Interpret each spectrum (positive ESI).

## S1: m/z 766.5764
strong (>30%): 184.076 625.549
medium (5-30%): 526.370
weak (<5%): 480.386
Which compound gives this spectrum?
Ion formula C44H81NO7P+; adduct and structure open. Estimated probability 0.93. Eluted at 1175 s.
Fragment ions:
184.076 C12H10NO+

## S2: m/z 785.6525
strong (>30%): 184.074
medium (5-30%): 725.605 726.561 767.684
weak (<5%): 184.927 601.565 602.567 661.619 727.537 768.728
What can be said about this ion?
[M+H]+ of SM 40:2;O2, C45H89N2O6P (rule-based lipid annotation). Eluted at 1314 s.
Fragment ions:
184.074 C5H15NO4P+

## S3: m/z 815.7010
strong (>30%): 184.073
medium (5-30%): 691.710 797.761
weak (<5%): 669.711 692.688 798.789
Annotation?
[M+H]+ of SM 42:1;O2, C47H95N2O6P (rule-based lipid annotation). Eluted at 1438 s.
Fragment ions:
184.073 C5H15NO4P+
691.710 C45H91N2O2+

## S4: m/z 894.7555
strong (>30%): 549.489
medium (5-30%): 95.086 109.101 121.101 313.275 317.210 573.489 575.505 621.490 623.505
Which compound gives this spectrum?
Lipid: TG 54:7 (C57H96O6, [M+NH4]+). Eluted at 1615 s.
Fragment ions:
95.086 C7H11+
109.101 C8H13+
121.101 C9H13+
313.275 C19H37O3+
549.489 C35H65O4+
573.489 C37H65O4+
575.505 C37H67O4+
621.490 C41H65O4+
623.505 C41H67O4+

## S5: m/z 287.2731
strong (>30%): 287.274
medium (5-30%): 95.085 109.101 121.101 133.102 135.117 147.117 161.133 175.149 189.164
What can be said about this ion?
Ion formula C21H35+; adduct and structure open. Estimated probability 0.99. Eluted at 1715 s.
Fragment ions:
95.085 C7H11+
109.101 C8H13+
121.101 C9H13+
133.102 C10H13+
135.117 C10H15+
147.117 C11H15+
161.133 C12H17+
175.149 C13H19+
189.164 C14H21+
287.274 precursor

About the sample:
MS platform: LTQ Velos ETD
Sample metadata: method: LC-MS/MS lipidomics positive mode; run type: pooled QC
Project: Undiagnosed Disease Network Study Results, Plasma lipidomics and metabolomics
